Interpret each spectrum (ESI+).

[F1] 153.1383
41.0379 70 C3H5+ (loss of C6H12N2)
42.0336 27 C2H4N+ (loss of C7H13N)
43.0411 10
44.0492 36 C2H6N+ (loss of C7H11N)
54.0342 9 C3H4N+ (loss of C6H13N)
55.0539 100 C4H7+ (loss of C5H10N2)
56.0500 19 C3H6N+ (loss of C6H11N)
58.0642 5
67.0541 5
68.0499 13 C4H6N+ (loss of C5H11N)
69.0699 82 C5H9+ (loss of C4H8N2)
70.0645 6
79.0548 26 C6H7+ (loss of C3H10N2)
80.0500 6 C5H6N+ (loss of C4H11N)
81.0564 12
83.0602 24 C4H7N2+ (loss of C5H10)
84.0681 19
94.0652 5
95.0596 5
96.0800 69 C6H10N+ (loss of C3H7N)
97.0752 20 C5H9N2+ (loss of C4H8)
98.0834 44
109.0777 6
111.0910 93 C6H11N2+ (loss of C3H6)
123.0919 12 C7H11N2+ (loss of C2H6)
124.0986 9
137.1066 11 C8H13N2+ (loss of CH4)
153.1389 22 C9H17N2+ (precursor)
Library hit: 1,8-Diazabicyclo[5.4.0]undec-7-ene; C9H16N2; [M+H]+; C1CCC2=NCCCN2CC1. Class: Azepanes. Retention time: 177 s.

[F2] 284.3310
41.0378 1 C3H5+
43.0538 2 C3H7+
57.0698 10 C4H9+
60.0809 11 C3H10N+
70.0643 1
71.0854 4 C5H11+
85.1008 2 C6H13+ (loss of C13H29N)
86.0600 1
88.0756 2
284.3321 100 C19H42N+ (precursor)
Likely formula C19H42N ([M]+, ion C19H42N+). Class: Organonitrogen compounds. Retention time: 179 s.
Chance of each structure for C19H42N [M]+: cetrimonium, CCCCCCCCCCCCCCCC[N+](C)(C)C: 0.17; none of these: 0.83

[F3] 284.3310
41.0380 8 C3H5+
43.0542 96 C3H7+
44.0537 3
45.0550 4
57.0698 58 C4H9+
58.0658 27 C3H8N+
59.0732 4
60.0812 100 C3H10N+
68.0481 7
70.0647 6
71.0863 16 C5H11+
[M]+ of C19H42N. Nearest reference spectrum cetrimonium, C(CCC)CCCCCCCCCCCC[N+](C)(C)C; the fit is partial, so an isomer is as likely. Branching and double-bond position are not determined by this spectrum. Belongs to Organonitrogen compounds. Retention time: 179 s.

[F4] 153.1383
41.0381 71 C3H5+ (loss of C6H12N2)
42.0336 26 C2H4N+ (loss of C7H13N)
43.0411 4
44.0493 29 C2H6N+ (loss of C7H11N)
53.0387 4
54.0340 22 C3H4N+ (loss of C6H13N)
55.0299 4
55.0537 100 C4H7+ (loss of C5H10N2)
56.0501 20 C3H6N+ (loss of C6H11N)
57.0572 4
58.0526 4
68.0499 9 C4H6N+ (loss of C5H11N)
69.0700 74 C5H9+ (loss of C4H8N2)
77.0388 7
79.0544 15 C6H7+ (loss of C3H10N2)
80.0495 8 C5H6N+ (loss of C4H11N)
83.0601 12 C4H7N2+ (loss of C5H10)
84.0677 15
96.0804 64 C6H10N+ (loss of C3H7N)
97.0752 22 C5H9N2+ (loss of C4H8)
98.0846 35
109.0744 8 C6H9N2+ (loss of C3H8)
111.0912 83 C6H11N2+ (loss of C3H6)
112.0994 3
123.0918 10 C7H11N2+ (loss of C2H6)
125.1061 22 C7H13N2+ (loss of C2H4)
137.1075 11 C8H13N2+ (loss of CH4)
153.1386 14 C9H17N2+ (precursor)
1,8-Diazabicyclo[5.4.0]undec-7-ene, C9H16N2, [M+H]+, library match (level 2). SMILES C1CCC2=NCCCN2CC1. Class: Azepanes. Retention time: 180 s.

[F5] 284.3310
41.0378 6 C3H5+
42.0335 7
43.0546 51 C3H7+
45.0573 19
57.0695 35 C4H9+
58.0653 5 C3H8N+
60.0811 100 C3H10N+
70.0643 15
71.0864 8 C5H11+
74.0601 6
81.0687 6
85.1039 3
88.0788 3
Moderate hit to cetrimonium, CCCCCCCCCCCCCCCC[N+](C)(C)C; C19H42N as [M]+. The formula is firmer than the structure. Chain, branch and double-bond positions are not determined. Compound class: Organonitrogen compounds. Retention time: 181 s.

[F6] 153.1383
41.0381 83 C3H5+ (loss of C6H12N2)
42.0336 38 C2H4N+ (loss of C7H13N)
44.0493 32 C2H6N+ (loss of C7H11N)
54.0342 8 C3H4N+ (loss of C6H13N)
55.0537 100 C4H7+ (loss of C5H10N2)
56.0491 17 C3H6N+ (loss of C6H11N)
57.0562 4
67.0426 5
68.0489 18 C4H6N+ (loss of C5H11N)
69.0699 76 C5H9+ (loss of C4H8N2)
70.0644 12
77.0381 9
79.0548 20 C6H7+ (loss of C3H10N2)
80.0481 13 C5H6N+ (loss of C4H11N)
81.0565 7
82.0644 5
83.0605 33 C4H7N2+ (loss of C5H10)
84.0678 27
94.0648 7
96.0803 94 C6H10N+ (loss of C3H7N)
97.0755 22 C5H9N2+ (loss of C4H8)
98.0833 52
109.0745 11 C6H9N2+ (loss of C3H8)
111.0916 75 C6H11N2+ (loss of C3H6)
123.0929 8 C7H11N2+ (loss of C2H6)
125.1062 18 C7H13N2+ (loss of C2H4)
137.1070 24 C8H13N2+ (loss of CH4)
153.1379 27 C9H17N2+ (precursor)
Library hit: 1,8-Diazabicyclo[5.4.0]undec-7-ene; C9H16N2; [M+H]+; C1CCC2=NCCCN2CC1. Belongs to Azepanes. Retention time: 182 s.

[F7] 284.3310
41.0378 8 C3H5+
43.0546 100 C3H7+
44.0492 33 C2H6N+
45.0573 7
55.0550 16 C4H7+
57.0698 66 C4H9+
58.0655 14 C3H8N+
60.0812 98 C3H10N+
67.0426 5
70.0652 10
71.0864 7 C5H11+
88.0788 5
184.2075 5
Level 2: cetrimonium | C19H42N | [M]+ | CCCCCCCCCCCCCCCC[N+](C)(C)C The spectrum does not place double bonds or branches. Belongs to Organonitrogen compounds. Retention time: 184 s.

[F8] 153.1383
41.0381 70 C3H5+ (loss of C6H12N2)
42.0336 29 C2H4N+ (loss of C7H13N)
44.0492 30 C2H6N+ (loss of C7H11N)
54.0334 15 C3H4N+ (loss of C6H13N)
55.0537 85 C4H7+ (loss of C5H10N2)
56.0494 16 C3H6N+ (loss of C6H11N)
57.0431 5
57.0581 3
58.0654 6
68.0495 14 C4H6N+ (loss of C5H11N)
69.0699 100 C5H9+ (loss of C4H8N2)
77.0385 5
79.0547 24 C6H7+ (loss of C3H10N2)
80.0506 7 C5H6N+ (loss of C4H11N)
81.0568 16
83.0598 21 C4H7N2+ (loss of C5H10)
84.0678 5
95.0596 12
96.0802 99 C6H10N+ (loss of C3H7N)
97.0765 14 C5H9N2+ (loss of C4H8)
98.0839 50
109.0769 7 C6H9N2+ (loss of C3H8)
111.0917 60 C6H11N2+ (loss of C3H6)
111.1122 3
123.0920 11 C7H11N2+ (loss of C2H6)
125.1055 5 C7H13N2+ (loss of C2H4)
137.1061 15 C8H13N2+ (loss of CH4)
153.1378 17 C9H17N2+ (precursor)
Putatively 1,8-Diazabicyclo[5.4.0]undec-7-ene (C9H16N2, [M+H]+): C1CCC2=NCCCN2CC1. Belongs to Organoheterocyclic compounds / Azepanes. Retention time: 184 s.

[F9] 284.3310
43.0543 4 C3H7+
57.0694 17 C4H9+
58.0657 2 C3H8N+
60.0808 12 C3H10N+
71.0863 5 C5H11+
85.1012 2 C6H13+ (loss of C13H29N)
127.1121 2
284.3315 100 C19H42N+ (precursor)
Likely formula C19H42N ([M]+, ion C19H42N+). Class: Organonitrogen compounds. Retention time: 186 s.
Chance of each structure for C19H42N [M]+: cetrimonium, CCCCCCCCCCCCCCCC[N+](C)(C)C: 0.17; none of these: 0.83

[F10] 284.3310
41.0380 27 C3H5+
43.0545 49 C3H7+
55.0534 8 C4H7+
57.0694 62 C4H9+
58.0657 6 C3H8N+
60.0806 100 C3H10N+
188.1414 3
284.3322 6 C19H42N+ (precursor)
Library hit: cetrimonium; C19H42N; [M]+; CCCCCCCCCCCCCCCC[N+](C)(C)C. Branching and double-bond position are not determined by this spectrum. (Organic nitrogen compounds / Organonitrogen compounds). Retention time: 186 s.

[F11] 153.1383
41.0382 67 C3H5+ (loss of C6H12N2)
42.0336 29 C2H4N+ (loss of C7H13N)
43.0411 4
44.0493 30 C2H6N+ (loss of C7H11N)
53.0387 3
54.0329 16 C3H4N+ (loss of C6H13N)
55.0539 100 C4H7+ (loss of C5H10N2)
56.0503 17 C3H6N+ (loss of C6H11N)
57.0573 5
67.0426 2
68.0490 13 C4H6N+ (loss of C5H11N)
69.0700 71 C5H9+ (loss of C4H8N2)
70.0656 7
77.0392 10
79.0545 14 C6H7+ (loss of C3H10N2)
80.0499 9 C5H6N+ (loss of C4H11N)
81.0585 9
83.0600 20 C4H7N2+ (loss of C5H10)
84.0682 17
96.0805 60 C6H10N+ (loss of C3H7N)
97.0756 18 C5H9N2+ (loss of C4H8)
98.0835 35
109.0759 10 C6H9N2+ (loss of C3H8)
111.0915 60 C6H11N2+ (loss of C3H6)
123.0922 10 C7H11N2+ (loss of C2H6)
125.1073 5 C7H13N2+ (loss of C2H4)
137.1064 16 C8H13N2+ (loss of CH4)
153.1383 20 C9H17N2+ (precursor)
C9H16N2, seen as [M+H]+. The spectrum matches 1,8-Diazabicyclo[5.4.0]undec-7-ene, C1CCC2=NCCCN2CC1 (MSI level 2). Class: Azepanes. Retention time: 187 s.

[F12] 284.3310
43.0541 92 C3H7+
44.0506 3 C2H6N+
45.0574 3
57.0696 32 C4H9+
58.0659 14 C3H8N+
59.0737 6
60.0808 100 C3H10N+
167.8877 4
268.2997 8
Tentative: cetrimonium (C19H42N, [M]+), C(CCC)CCCCCCCCCCCC[N+](C)(C)C, or a close isomer. Branching and double-bond position are not determined by this spectrum. (Organonitrogen compounds). Retention time: 188 s.

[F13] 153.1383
41.0381 66 C3H5+ (loss of C6H12N2)
42.0336 20 C2H4N+ (loss of C7H13N)
44.0493 31 C2H6N+ (loss of C7H11N)
54.0330 12 C3H4N+ (loss of C6H13N)
55.0287 3
55.0539 100 C4H7+ (loss of C5H10N2)
56.0498 16 C3H6N+ (loss of C6H11N)
57.0574 5
58.0653 5
67.0425 3
68.0492 12 C4H6N+ (loss of C5H11N)
69.0700 71 C5H9+ (loss of C4H8N2)
77.0401 4
79.0541 16 C6H7+ (loss of C3H10N2)
80.0490 5 C5H6N+ (loss of C4H11N)
81.0570 10
83.0602 25 C4H7N2+ (loss of C5H10)
84.0679 12
95.0597 5
96.0806 69 C6H10N+ (loss of C3H7N)
97.0757 20 C5H9N2+ (loss of C4H8)
98.0836 39
109.0755 10 C6H9N2+ (loss of C3H8)
111.0918 78 C6H11N2+ (loss of C3H6)
123.0918 11 C7H11N2+ (loss of C2H6)
125.1085 9 C7H13N2+ (loss of C2H4)
137.1073 9 C8H13N2+ (loss of CH4)
153.1384 19 C9H17N2+ (precursor)
1,8-Diazabicyclo[5.4.0]undec-7-ene, C9H16N2, [M+H]+, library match (level 2). SMILES C1CCC2=NCCCN2CC1. Class: Organoheterocyclic compounds > Azepanes. Retention time: 189 s.

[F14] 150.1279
58.9523 4
77.0403 4
91.0547 2
95.0630 3
95.0865 2
107.0732 40
122.0972 100 C8H12N+ (loss of C2H4)
135.1032 4
150.1285 27 C10H16N+ (precursor)
Ion formula C10H16N+; adduct and structure open. Retention time: 190 s.

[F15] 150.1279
65.0400 5 C5H5+ (loss of C5H11N)
67.0590 3
77.0388 20 C6H5+ (loss of C4H11N)
78.0355 4 C5H4N+ (loss of C5H12)
91.0539 6 C7H7+ (loss of C3H9N)
92.0478 17 C6H6N+ (loss of C4H10)
106.0655 70 C7H8N+ (loss of C3H8)
107.0732 100
Ion formula C10H16N+; adduct and structure open. Class: Pyridines and derivatives. Retention time: 190 s.

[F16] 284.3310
41.0382 35 C3H5+
43.0544 65 C3H7+
44.0493 19 C2H6N+
45.0575 18
46.0652 3
55.0556 3 C4H7+
57.0697 61 C4H9+
58.0659 5 C3H8N+
60.0812 100 C3H10N+
71.0865 9 C5H11+
72.9372 2
C19H42N, seen as [M]+. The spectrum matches cetrimonium, CCCCCCCCCCCCCCCC[N+](C)(C)C (MSI level 2). Chain isomers are possible. (Organic nitrogen compounds > Organonitrogen compounds). Retention time: 191 s.

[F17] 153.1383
41.0381 64 C3H5+ (loss of C6H12N2)
42.0336 32 C2H4N+ (loss of C7H13N)
43.0539 10
44.0494 20 C2H6N+ (loss of C7H11N)
53.0386 7
54.0336 15 C3H4N+ (loss of C6H13N)
54.9459 7
55.0279 5
55.0540 100 C4H7+ (loss of C5H10N2)
56.0502 22 C3H6N+ (loss of C6H11N)
58.0658 10
68.0491 7 C4H6N+ (loss of C5H11N)
69.0701 82 C5H9+ (loss of C4H8N2)
77.0391 7
79.0546 19 C6H7+ (loss of C3H10N2)
80.0489 7 C5H6N+ (loss of C4H11N)
81.0582 8
82.0644 5
83.0603 19 C4H7N2+ (loss of C5H10)
84.0679 16
96.0804 50 C6H10N+ (loss of C3H7N)
97.0753 27 C5H9N2+ (loss of C4H8)
98.0831 19
111.0914 75 C6H11N2+ (loss of C3H6)
123.0920 5 C7H11N2+ (loss of C2H6)
125.1070 8 C7H13N2+ (loss of C2H4)
137.1084 9 C8H13N2+ (loss of CH4)
153.1386 26 C9H17N2+ (precursor)
Formula C9H16N2, ion [M+H]+. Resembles 1,8-Diazabicyclo[5.4.0]undec-7-ene (N1=C2CCCCCN2CCC1) but not peak for peak; possibly an isomer. Compound class: Organoheterocyclic compounds > Azepanes. Retention time: 191 s.

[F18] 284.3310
41.0378 21 C3H5+
43.0546 22 C3H7+
44.0491 16 C2H6N+
45.0573 13
57.0693 10 C4H9+
58.0644 10 C3H8N+
60.0811 100 C3H10N+
69.0698 13
84.9605 10
228.8397 5
276.7659 6
Tentative: cetrimonium (C19H42N, [M]+), CCCCCCCCCCCCCCCC[N+](C)(C)C, or a close isomer. The spectrum does not place double bonds or branches. Compound class: Organic nitrogen compounds > Organonitrogen compounds. Retention time: 193 s.

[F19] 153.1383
41.0380 72 C3H5+ (loss of C6H12N2)
42.0336 45 C2H4N+ (loss of C7H13N)
43.0411 5
44.0492 21 C2H6N+ (loss of C7H11N)
53.9366 7
54.0328 19 C3H4N+ (loss of C6H13N)
55.0278 6
55.0539 100 C4H7+ (loss of C5H10N2)
56.0493 37 C3H6N+ (loss of C6H11N)
56.9414 6
57.0563 17
59.0072 7
68.0484 47 C4H6N+ (loss of C5H11N)
69.0699 32 C5H9+ (loss of C4H8N2)
70.0646 15
77.0374 8
79.0544 20 C6H7+ (loss of C3H10N2)
80.0508 8 C5H6N+ (loss of C4H11N)
81.0561 10
83.0599 36 C4H7N2+ (loss of C5H10)
84.0677 25
96.0815 46 C6H10N+ (loss of C3H7N)
97.0751 11 C5H9N2+ (loss of C4H8)
98.0841 56
109.0773 8 C6H9N2+ (loss of C3H8)
111.0911 67 C6H11N2+ (loss of C3H6)
125.1055 7 C7H13N2+ (loss of C2H4)
153.1377 16 C9H17N2+ (precursor)
Formula C9H16N2, ion [M+H]+. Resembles 1,8-Diazabicyclo[5.4.0]undec-7-ene (C1CCC2=NCCCN2CC1) but not peak for peak; possibly an isomer. Class: Azepanes. Retention time: 194 s.

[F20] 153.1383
40.9847 8
41.0380 66 C3H5+ (loss of C6H12N2)
42.0335 25 C2H4N+ (loss of C7H13N)
44.0492 32 C2H6N+ (loss of C7H11N)
55.0540 81 C4H7+ (loss of C5H10N2)
56.0484 4 C3H6N+ (loss of C6H11N)
56.9415 5
56.9649 8
57.0588 8
58.0645 7
66.0333 12
69.0699 100 C5H9+ (loss of C4H8N2)
81.0573 5
83.0599 8 C4H7N2+ (loss of C5H10)
84.0677 14
84.0800 6
95.0611 4
96.0800 44 C6H10N+ (loss of C3H7N)
97.0760 21 C5H9N2+ (loss of C4H8)
98.0843 46
111.0907 98 C6H11N2+ (loss of C3H6)
112.0984 8
137.1064 19 C8H13N2+ (loss of CH4)
Formula C9H16N2, ion [M+H]+. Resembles 1,8-Diazabicyclo[5.4.0]undec-7-ene (C1CCC2=NCCCN2CC1) but not peak for peak; possibly an isomer. (Organoheterocyclic compounds > Azepanes). Retention time: 196 s.

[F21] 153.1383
41.0380 75 C3H5+ (loss of C6H12N2)
42.0336 31 C2H4N+ (loss of C7H13N)
44.0493 18 C2H6N+ (loss of C7H11N)
53.0387 9
55.0541 37 C4H7+ (loss of C5H10N2)
59.0073 18
68.0626 4
69.0700 54 C5H9+ (loss of C4H8N2)
70.0645 19
83.0600 16 C4H7N2+ (loss of C5H10)
84.9576 15
96.0802 100 C6H10N+ (loss of C3H7N)
97.0752 10 C5H9N2+ (loss of C4H8)
98.0847 43
111.0908 32 C6H11N2+ (loss of C3H6)
113.1069 9
123.0921 7 C7H11N2+ (loss of C2H6)
137.1097 14
153.1384 20 C9H17N2+ (precursor)
[M+H]+ of C9H16N2. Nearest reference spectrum 1,8-Diazabicyclo[5.4.0]undec-7-ene, C1CCN=C2CCCCCN12; the fit is partial, so an isomer is as likely. (Azepanes). Retention time: 198 s.

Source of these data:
Acquired on: 6545 Q-TOF LC/MS
Run type: blank
Dataset: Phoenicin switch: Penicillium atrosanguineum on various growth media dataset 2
